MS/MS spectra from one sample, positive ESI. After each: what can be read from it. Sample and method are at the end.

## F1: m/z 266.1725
MAIN PEAKS, over 20%: [266.172 [C13H25NNaO3+ (precursor)]]
OTHER PEAKS, up to 20%: [95.087 [C7H11+], 109.065 [C7H9O+], 151.908]
ID: Composition C13H25NNaO3+; not identified further. This ion alone may not settle the call. Elutes at 225 s.

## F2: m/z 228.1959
MAIN PEAKS, over 20%: [81.070 [C6H9+], 83.086 [C6H11+], 95.086 [C7H11+], 97.102 [C7H13+], 109.102 [C8H13+], 133.103, 175.148 [C13H19+ (loss of 2 H2O + NH3)], 193.159 [C13H21O+ (loss of H2O + NH3)], 228.198 [C13H26NO2+ (precursor)]]
OTHER PEAKS, up to 20%: [79.055 [C6H7+], 85.066 [C5H9O+], 91.055 [C7H7+], 93.070 [C7H9+], 96.089, 97.065 [C6H9O+], 105.071 [C8H9+], 107.087, 110.106, 111.081 [C7H11O+], 119.086 [C9H11+], 121.103, 123.082, 123.118, 125.097, 135.118 [C10H15+ (loss of C3H11NO2)], 137.098, 147.119, 148.089, 149.135, 151.148 [C11H19+ (loss of C2H7NO2)], 163.940, 176.152, 181.954, 194.164, 211.172, 212.066]
ID: Composition C13H26NO2+; not identified further. Elutes at 247 s.

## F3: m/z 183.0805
MAIN PEAKS, over 20%: [105.034 [C7H5O+ benzoyl], 183.080 [C13H11O+ (precursor)]]
OTHER PEAKS, up to 20%: [95.050, 106.037, 113.964, 131.974, 141.959, 159.969]
ID: Best structure, with high confidence: Benzophenone, O=C(c1ccccc1)c1ccccc1 (C13H10O, [M+H]+). Likely class: Benzene and substituted derivatives. Elutes at 288 s.
Possible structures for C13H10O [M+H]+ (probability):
  Benzophenone, O=C(c1ccccc1)c1ccccc1, p=0.94
  none of these, p=0.06

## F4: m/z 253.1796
MAIN PEAKS, over 20%: [141.055 [C7H9O3+], 197.117 [C11H17O3+ (loss of C4H8)], 253.180 [C15H25O3+ (precursor)]]
OTHER PEAKS, up to 20%: [81.071, 83.087, 93.071, 95.050, 95.087, 97.029 [C5H5O2+], 97.102, 99.046, 109.103 [C8H13+], 111.082, 121.102, 123.046, 133.102, 137.097, 142.060, 179.107 [C11H15O2+ (loss of C4H10O)], 195.124, 195.138, 198.121, 214.218, 235.171, 235.207]
ID: Ion C15H25O3+, likely [M+H]+ of C15H24O3; structure open. Elutes at 302 s.

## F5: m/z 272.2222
MAIN PEAKS, over 20%: [90.055 [C3H8NO2+], 95.086 [C7H11+]]
OTHER PEAKS, up to 20%: [81.070 [C6H9+], 83.086 [C6H11+], 85.103, 91.060, 96.090, 97.103 [C7H13+], 107.086, 109.102 [C8H13+], 110.106, 111.118, 121.103, 123.117 [C9H15+], 135.119, 183.118, 183.177, 207.213]
ID: Ion C15H30NO3+, likely [M+H]+ of C15H29NO3; structure open. Likely class: Carboxylic acids and derivatives. Elutes at 313 s.

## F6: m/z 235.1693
MAIN PEAKS, over 20%: [235.169 [C15H23O2+ (precursor)]]
OTHER PEAKS, up to 20%: [81.070 [C6H9+], 83.086 [C6H11+], 93.071 [C7H9+], 95.086 [C7H11+], 97.102 [C7H13+], 107.087 [C8H11+], 109.103, 121.101 [C9H13+], 123.046, 123.118 [C9H15+], 133.103 [C10H13+], 135.119, 137.134, 147.118 [C11H15+ (loss of C4H8O2)], 149.134 [C11H17+ (loss of C4H6O2)], 163.149, 179.107 [C11H15O2+ (loss of C4H8)], 180.113, 217.195, 219.214]
ID: Composition C15H23O2+; not identified further. Elutes at 315 s.

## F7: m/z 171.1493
MAIN PEAKS, over 20%: [89.071 [C3H9N2O+ (loss of C6H10)], 100.113 [C6H14N+ (loss of C3H5NO)], 130.063, 149.942, 171.149 [C9H19N2O+ (precursor)]]
OTHER PEAKS, up to 20%: [83.087, 90.905, 97.103, 107.087 [C8H11+ (loss of CH8N2O)], 128.145, 130.052, 130.967, 131.930, 135.118, 148.979, 153.129, 167.952]
ID: Ion C9H19N2O+, likely [M+H]+ of C9H18N2O; structure open. Elutes at 317 s.
Possible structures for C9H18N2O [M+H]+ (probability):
  1-Cyclohexyl-3-ethylurea, CCNC(=O)NC1CCCCC1, p=0.13
  none of these, p=0.87

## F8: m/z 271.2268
MAIN PEAKS, over 20%: [81.070 [C6H9+], 83.086 [C6H11+], 85.102 [C6H13+], 90.055, 95.086 [C7H11+], 97.102 [C7H13+], 99.082 [C6H11O+], 107.086 [C8H11+], 109.101 [C8H13+], 111.117 [C8H15+], 113.096 [C7H13O+], 119.087, 121.101 [C9H13+], 123.117 [C9H15+], 127.112 [C8H15O+], 133.101 [C10H13+], 135.117 [C10H15+], 137.132 [C10H17+], 147.117 [C11H15+], 151.148 [C11H19+], 161.132, 207.211, 217.195 [C16H25+ (loss of 3 H2O)], 225.221, 235.209, 253.216 [C16H29O2+ (loss of H2O)], 271.227 [C16H31O3+ (precursor)]]
OTHER PEAKS, up to 20%: [85.065 [C5H9O+], 93.070 [C7H9+], 105.070 [C8H9+], 125.133 [C9H17+], 153.128 [C10H17O+], 165.127, 175.148 [C13H19+ (loss of C3H12O3)], 203.143, 218.199]
ID: Ion C16H31O3+, likely [M+H]+ of C16H30O3; structure open. Elutes at 319 s.

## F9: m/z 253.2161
MAIN PEAKS, over 20%: [81.070 [C6H9+], 83.086 [C6H11+], 85.102 [C6H13+], 93.070 [C7H9+], 95.086 [C7H11+], 97.102 [C7H13+], 99.081 [C6H11O+], 107.086 [C8H11+], 109.101 [C8H13+], 111.117 [C8H15+], 113.096 [C7H13O+], 121.101 [C9H13+], 123.117 [C9H15+], 127.112 [C8H15O+], 135.118, 217.195]
OTHER PEAKS, up to 20%: [79.055 [C6H7+], 85.065 [C5H9O+], 91.055 [C7H7+], 97.065 [C6H9O+], 105.070 [C8H9+], 111.081 [C7H11O+], 119.086 [C9H11+], 125.096 [C8H13O+], 133.101 [C10H13+], 137.132 [C10H17+], 139.112 [C9H15O+], 147.117, 149.133 [C11H17+], 153.127, 161.132, 195.174, 207.211 [C15H27+ (loss of CH2O2)], 219.211, 235.205, 253.216 [C16H29O2+ (precursor)]]
ID: Composition C16H29O2+; not identified further. Likely class: Fatty Acyls. Elutes at 319 s.

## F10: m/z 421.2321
MAIN PEAKS, over 20%: [146.982 [C2H5NaO4P+], 321.144, 421.232 [C18H39NaO7P+ (precursor)]]
OTHER PEAKS, up to 20%: [80.949, 86.878, 90.978, 95.086, 193.938, 203.044 [C6H13NaO4P+], 221.055, 261.127, 322.153, 322.900, 335.166, 341.181, 355.197, 357.211, 375.159]
ID: Ion C18H39NaO7P+, likely [M+Na]+ of C18H39O7P; structure open. Likely class: Organic phosphoric acids and derivatives. Elutes at 321 s.
Possible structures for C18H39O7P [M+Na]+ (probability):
  Tri(butoxyethyl)phosphate, CCCCOCCOP(=O)(OCCOCCCC)OCCOCCCC, p=0.17
  none of these, p=0.83

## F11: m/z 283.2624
MAIN PEAKS, over 20%: [81.071 [C6H9+], 83.086 [C6H11+], 85.102 [C6H13+], 93.070 [C7H9+], 95.086 [C7H11+], 97.065 [C6H9O+], 97.102 [C7H13+], 107.086 [C8H11+], 109.102 [C8H13+], 111.081 [C7H11O+], 111.118, 121.101 [C9H13+], 123.117 [C9H15+], 125.096 [C8H13O+], 135.117 [C10H15+], 139.112 [C9H15O+], 149.133 [C11H17+], 153.128, 163.148, 167.143 [C11H19O+], 177.164, 191.182, 247.242, 265.253 [C18H33O+ (loss of H2O)]]
OTHER PEAKS, up to 20%: [79.056, 84.090, 85.066 [C5H9O+], 98.106, 113.098, 115.077, 129.092, 137.134, 157.124, 181.159, 195.174, 248.249]
ID: C18H34O2, [M+H]+: FA 18:1 or an isomer (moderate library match). Elutes at 325 s.

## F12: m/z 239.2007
MAIN PEAKS, over 20%: [81.071 [C6H9+], 83.086 [C6H11+], 85.029 [C4H5O2+], 89.060, 95.086 [C7H11+], 97.065 [C6H9O+], 97.102 [C7H13+], 105.035, 109.103, 113.061, 123.117 [C9H15+], 127.075 [C7H11O2+], 221.194, 239.200 [C15H27O2+ (precursor)]]
OTHER PEAKS, up to 20%: [85.066 [C5H9O+], 85.103, 91.056 [C7H7+], 93.071 [C7H9+], 99.046, 107.087, 111.118, 119.051, 121.103, 123.082 [C8H11O+], 125.098, 131.976, 135.118 [C10H15+], 137.134, 141.091 [C8H13O2+ (loss of C7H14)], 149.135, 163.150 [C12H19+ (loss of C3H8O2)], 193.196 [C14H25+ (loss of CH2O2)], 200.204, 203.182, 205.199, 223.209]
ID: Composition C15H27O2+; not identified further. Elutes at 327 s.

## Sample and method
Species: Homo sapiens
Mass spectrometer: Q Exactive
Preparation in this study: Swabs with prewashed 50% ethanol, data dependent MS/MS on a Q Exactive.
Extract: 50% ethanol swab
Material: skin or object surface swab
Project: MS Group 4 Person 4.1 through 4.4
MassIVE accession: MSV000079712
